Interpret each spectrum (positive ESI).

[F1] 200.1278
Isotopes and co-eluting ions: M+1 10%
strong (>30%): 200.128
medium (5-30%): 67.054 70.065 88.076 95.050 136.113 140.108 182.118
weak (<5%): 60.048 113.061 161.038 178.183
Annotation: Likely formula C10H17NO3 ([M+H]+, ion C10H18NO3+). Retention time: 5.2 min. Energy setting: 50.
Peak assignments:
67.054: C5H7+
70.065: C4H8N+
88.076: C4H10NO+
95.050: C6H7O+
113.061: C6H9O2+ loss of C4H9NO
136.113: C9H14N+ loss of CH2O2 + H2O
140.108: C8H14NO+ loss of C2H4O2
182.118: C10H16NO2+ loss of H2O
200.128: C10H18NO3+ precursor

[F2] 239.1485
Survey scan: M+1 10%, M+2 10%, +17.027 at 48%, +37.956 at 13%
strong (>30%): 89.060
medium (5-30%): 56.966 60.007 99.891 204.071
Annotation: Composition C10H23O6+; not identified further. Retention time: 5.5 min. Energy setting: 50.
Peak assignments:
89.060: C4H9O2+
Candidates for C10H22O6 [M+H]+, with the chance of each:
pentaethylene glycol, OCCOCCOCCOCCOCCO (0.48)
not listed (0.52)

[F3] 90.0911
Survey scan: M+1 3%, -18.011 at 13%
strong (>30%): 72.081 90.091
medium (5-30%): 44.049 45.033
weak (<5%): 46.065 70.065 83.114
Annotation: Likely formula C4H11NO ([M+H]+, ion C4H12NO+). Retention time: 4.5 min. Energy setting: 50.
Peak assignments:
44.049: C2H6N+ loss of C2H6O
45.033: C2H5O+ loss of C2H7N
46.065: C2H8N+ loss of C2H4O
72.081: C4H10N+ loss of H2O
90.091: C4H12NO+ precursor
Candidates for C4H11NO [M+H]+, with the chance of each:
Dimethylethanolamine, CN(C)CCO (0.40)
4-Amino-1-butanol, NCCCCO (0.09)
3-aminobutan-2-ol, CC(N)C(C)O (0.04)
not listed (0.47)

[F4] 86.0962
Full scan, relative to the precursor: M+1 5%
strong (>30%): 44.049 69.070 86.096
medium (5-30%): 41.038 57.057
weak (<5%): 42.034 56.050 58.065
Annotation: Composition C5H12N+; not identified further. May be an in-source fragment. Retention time: 5.6 min. Energy setting: 50.
Peak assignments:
41.038: C3H5+ loss of C2H7N
44.049: C2H6N+ loss of C3H6
58.065: C3H8N+ loss of C2H4
69.070: C5H9+ loss of NH3
86.096: C5H12N+ precursor

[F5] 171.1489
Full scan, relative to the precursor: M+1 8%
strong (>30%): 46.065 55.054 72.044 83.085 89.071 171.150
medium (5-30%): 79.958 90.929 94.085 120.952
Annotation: [M+H]+ of C9H18N2O: 3-Cyclohexyl-1,1-dimethylurea, CN(C)C(=O)NC1CCCCC1. Retention time: 5.6 min. Energy setting: 50.
Peak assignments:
46.065: C2H8N+
55.054: C4H7+
72.044: C3H6NO+ loss of C6H13N
83.085: C6H11+ loss of C3H8N2O
89.071: C3H9N2O+ loss of C6H10
171.150: C9H19N2O+ precursor
Candidates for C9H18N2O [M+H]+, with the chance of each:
3-Cyclohexyl-1,1-dimethylurea, CN(C)C(=O)NC1CCCCC1 (0.90)
not listed (0.10)

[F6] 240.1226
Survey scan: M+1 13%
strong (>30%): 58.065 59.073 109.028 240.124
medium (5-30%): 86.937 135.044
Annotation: Composition C12H18NO4+; not identified further. Retention time: 5.0 min. Energy setting: 50.
Peak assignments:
58.065: C3H8N+
109.028: C6H5O2+
135.044: C8H7O2+
240.124: C12H18NO4+ precursor

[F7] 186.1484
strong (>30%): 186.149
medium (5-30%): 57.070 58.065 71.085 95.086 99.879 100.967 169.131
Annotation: Composition C10H20NO2+; not identified further. Retention time: 4.4 min. Energy setting: 50.
Peak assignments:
57.070: C4H9+
58.065: C3H8N+
71.085: C5H11+
95.086: C7H11+ loss of C3H9NO2
186.149: C10H20NO2+ precursor

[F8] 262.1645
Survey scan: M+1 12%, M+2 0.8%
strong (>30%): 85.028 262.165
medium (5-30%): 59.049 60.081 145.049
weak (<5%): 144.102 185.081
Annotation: Level 3: CAR 5:0;O | C12H23NO5 | [M+H]+. Retention time: 5.2 min. Energy setting: 50.
Peak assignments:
59.049: C3H7O+
60.081: C3H10N+
85.028: C4H5O2+
145.049: C6H9O4+
262.165: C12H24NO5+ precursor

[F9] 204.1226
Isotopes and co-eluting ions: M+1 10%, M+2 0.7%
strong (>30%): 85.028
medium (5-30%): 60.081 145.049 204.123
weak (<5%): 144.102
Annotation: Acetylcarnitine, C9H17NO4, [M+H]+, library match (level 2). SMILES O=C([O-])CC(C[N+](C)(C)C)OC(C)=O In shorthand, CAR 2:0. No standard was run, so an isomer is possible. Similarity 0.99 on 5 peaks. Retention time: 4.9 min. Energy setting: 50.
Peak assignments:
60.081: C3H10N+ protonated trimethylamine
85.028: C4H5O2+ acylcarnitine marker
144.102: C7H14NO2+ loss of C2H4O2
145.049: C6H9O4+ loss of C3H9N
204.123: C9H18NO4+ precursor

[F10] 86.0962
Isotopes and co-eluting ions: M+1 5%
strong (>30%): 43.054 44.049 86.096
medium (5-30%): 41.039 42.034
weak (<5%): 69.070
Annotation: Composition C5H12N+; not identified further. May be an in-source fragment. Retention time: 5.1 min. Energy setting: 50.
Peak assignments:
41.039: C3H5+ loss of C2H7N
42.034: C2H4N+ loss of C3H8
43.054: C3H7+ loss of C2H5N
44.049: C2H6N+ loss of C3H6
86.096: C5H12N+ precursor

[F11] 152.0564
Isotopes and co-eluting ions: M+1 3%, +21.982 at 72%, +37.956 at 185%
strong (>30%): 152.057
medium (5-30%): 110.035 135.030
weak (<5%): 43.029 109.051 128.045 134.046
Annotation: Level 2: guanine | C5H5N5O | [M+H]+ | Nc1nc(O)c2[nH]cnc2n1. (Imidazopyrimidines). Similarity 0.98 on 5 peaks. Retention time: 4.9 min. Energy setting: 50.
Peak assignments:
109.051: C4H5N4+ loss of HNCO
110.035: C4H4N3O+ loss of CH2N2
134.046: C5H4N5+ loss of H2O
135.030: C5H3N4O+ loss of NH3
152.057: C5H6N5O+ precursor

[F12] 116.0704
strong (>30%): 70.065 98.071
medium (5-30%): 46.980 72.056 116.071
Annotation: [M+H]+ of C5H9NO2: Proline, O=C(O)C1CCCN1. Class: Carboxylic acids and derivatives. Retention time: 5.6 min. Energy setting: 50.
Peak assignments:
70.065: C4H8N+ pyrrolinium (proline/pyrrolidine immonium)
116.071: C5H10NO2+ precursor
Candidates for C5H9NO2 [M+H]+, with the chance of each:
Proline, O=C(O)C1CCCN1 (0.94)
not listed (0.06)

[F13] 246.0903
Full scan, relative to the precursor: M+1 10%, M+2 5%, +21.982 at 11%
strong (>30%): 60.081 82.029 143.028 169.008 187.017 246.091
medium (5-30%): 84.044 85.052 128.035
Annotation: Composition C9H16N3O3S+; not identified further. Class: Carboxylic acids and derivatives. Retention time: 4.7 min. Energy setting: 50.
Peak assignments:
60.081: C3H10N+
82.029: C4H4NO+
84.044: C4H6NO+
128.035: C5H6NO3+
143.028: C5H7N2OS+
187.017: C6H7N2O3S+ loss of C3H9N
246.091: C9H16N3O3S+ precursor
Candidates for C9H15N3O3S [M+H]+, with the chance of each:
C[N+](C)(C)C(CC1NC(=S)NC1=O)C(=O)[O-] (in silico) (0.08)
C[N+](C)(C)C(C(=O)[O-])C(O)c1c[nH]c(=S)[nH]1 (0.06)
not listed (0.86)

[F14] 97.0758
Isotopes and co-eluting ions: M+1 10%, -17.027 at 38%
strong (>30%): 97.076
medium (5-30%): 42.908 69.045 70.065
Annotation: Composition C5H9N2+; not identified further. Retention time: 4.6 min. Energy setting: 50.
Peak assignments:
69.045: C3H5N2+ loss of C2H4
70.065: C4H8N+ loss of HCN
97.076: C5H9N2+ precursor

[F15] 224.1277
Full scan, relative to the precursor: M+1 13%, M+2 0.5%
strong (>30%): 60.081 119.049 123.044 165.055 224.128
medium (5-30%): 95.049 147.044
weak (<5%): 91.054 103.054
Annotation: Composition C12H18NO3+; not identified further. Retention time: 5.0 min. Energy setting: 50.
Peak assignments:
60.081: C3H10N+
91.054: C7H7+
95.049: C6H7O+
119.049: C8H7O+
123.044: C7H7O2+
147.044: C9H7O2+ loss of C3H11NO
165.055: C9H9O3+ loss of C3H9N
224.128: C12H18NO3+ precursor

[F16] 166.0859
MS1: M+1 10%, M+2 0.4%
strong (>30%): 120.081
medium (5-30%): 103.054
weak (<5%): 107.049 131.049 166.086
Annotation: Level 2: Phenylalanine | C9H11NO2 | [M+H]+ | C(N)(Cc1ccccc1)C(=O)O. Retention time: 4.9 min. Energy setting: 50.
Peak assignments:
103.054: C8H7+ loss of CH5NO2
107.049: C7H7O+ loss of C2H5NO
120.081: C8H10N+ loss of CH2O2
131.049: C9H7O+ loss of H2O + NH3
166.086: C9H12NO2+ precursor

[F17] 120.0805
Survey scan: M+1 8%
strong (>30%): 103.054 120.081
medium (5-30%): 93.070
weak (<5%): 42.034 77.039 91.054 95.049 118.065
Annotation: Composition C8H10N+; not identified further. May be an in-source fragment. Retention time: 4.9 min. Energy setting: 50.
Peak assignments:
91.054: C7H7+ loss of CH3N
93.070: C7H9+ loss of HCN
103.054: C8H7+ loss of NH3
120.081: C8H10N+ precursor

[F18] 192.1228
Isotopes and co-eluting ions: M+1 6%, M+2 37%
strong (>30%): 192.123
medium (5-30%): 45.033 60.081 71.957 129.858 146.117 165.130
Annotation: Composition C8H18NO4+; not identified further. Retention time: 5.2 min. Energy setting: 50.
Peak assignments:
45.033: C2H5O+
60.081: C3H10N+
146.117: C7H16NO2+ loss of CH2O2
192.123: C8H18NO4+ precursor

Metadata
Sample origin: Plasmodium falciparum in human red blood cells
MS platform: Thermo Orbitrap Exploris 240
This injection: treatment: vehicle (DMSO); time: 8 h; health: infected; strain: PfD7-GFP; material: red blood cells; chromatography: HILIC; Atlantis Premier BEH Z-HILIC (100 x 2.1mm, 1.7um)
Dataset: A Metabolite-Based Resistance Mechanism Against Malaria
